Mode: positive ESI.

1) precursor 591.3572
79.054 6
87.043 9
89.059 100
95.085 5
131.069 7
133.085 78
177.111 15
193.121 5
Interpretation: Formula C26H54O14, ion [M+H]+. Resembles HO-PEG13-OH (OCCOCCOCCOCCOCCOCCOCCOCCOCCOCCOCCOCCOCCO) but not peak for peak; possibly an isomer. Retention time: 560 s.
Peak formulas, by exact mass: 87.043: C4H7O2+ | 89.059: C4H9O2+ | 131.069: C6H11O3+ | 133.085: C6H13O3+ | 177.111: C8H17O4+

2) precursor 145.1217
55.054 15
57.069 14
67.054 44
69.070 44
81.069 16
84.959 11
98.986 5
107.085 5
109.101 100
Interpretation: C8H17O2+; most likely C8H16O2 as [M+H]+. No structure assigned. (p = 0.93). Retention time: 569 s.
Peak formulas, by exact mass: 55.054: C4H7+ (C4H10O2 lost) | 67.054: C5H7+ (C3H10O2 lost) | 69.070: C5H9+ (C3H8O2 lost) | 81.069: C6H9+ (C2H8O2 lost) | 109.101: C8H13+ (2 H2O lost)

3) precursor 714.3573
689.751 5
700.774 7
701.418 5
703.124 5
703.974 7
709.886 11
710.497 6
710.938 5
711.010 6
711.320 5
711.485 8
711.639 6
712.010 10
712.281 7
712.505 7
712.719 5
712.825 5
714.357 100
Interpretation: No confident match or formula. Retention time: 641 s.

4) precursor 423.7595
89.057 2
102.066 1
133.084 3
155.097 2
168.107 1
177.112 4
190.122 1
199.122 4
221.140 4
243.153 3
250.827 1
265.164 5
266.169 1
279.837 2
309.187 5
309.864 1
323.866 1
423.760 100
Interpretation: Unassigned. Retention time: 747 s.

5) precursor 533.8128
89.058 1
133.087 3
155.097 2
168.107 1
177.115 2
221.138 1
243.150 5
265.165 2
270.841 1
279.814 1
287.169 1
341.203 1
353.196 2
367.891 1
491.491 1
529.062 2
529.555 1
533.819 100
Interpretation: Unknown. Retention time: 778 s.

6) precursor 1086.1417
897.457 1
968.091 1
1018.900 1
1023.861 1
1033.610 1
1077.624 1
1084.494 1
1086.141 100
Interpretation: No confident match or formula. Retention time: 778 s.

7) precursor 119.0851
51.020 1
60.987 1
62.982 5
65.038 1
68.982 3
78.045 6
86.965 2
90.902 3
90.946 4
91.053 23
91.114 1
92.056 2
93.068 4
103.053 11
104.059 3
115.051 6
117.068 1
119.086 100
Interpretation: Composition C9H11+; not identified further. (p = 0.97). Retention time: 863 s.
Peak formulas, by exact mass: 65.038: C5H5+ (C4H6 lost) | 78.045: C6H6+• | 91.053: C7H7+ (C2H4 lost) | 103.053: C8H7+ (CH4 lost) | 119.086: C9H11+ (precursor)

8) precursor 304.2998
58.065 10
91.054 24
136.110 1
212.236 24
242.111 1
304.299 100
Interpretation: Benzododecinium, CCCCCCCCCCCC[N+](C)(C)Cc1ccccc1 or a close isomer (C21H38N, [M]+). Class: Benzene and substituted derivatives. (p = 0.95). Retention time: 865 s.
Chance of each structure for C21H38N [M]+: Benzododecinium, CCCCCCCCCCCC[N+](C)(C)Cc1ccccc1, p=0.95 | not listed, p=0.05
Peak formulas, by exact mass: 58.065: C3H8N+ | 91.054: C7H7+ | 212.236: C14H30N+ (C7H8 lost) | 304.299: C21H38N+ (precursor)

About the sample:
Organism or sample type: Mus musculus
Mass spectrometer: 6545 Q-TOF LC/MS
Material: bronchoalveolar lavage fluid
Extract: chloroform-methanol-water (1:3:1)
Treatment: ARDS, engineered EVs (IL10)
Latitude and longitude as deposited: 40.00 N, 83.02 W
Health: ARDS
Data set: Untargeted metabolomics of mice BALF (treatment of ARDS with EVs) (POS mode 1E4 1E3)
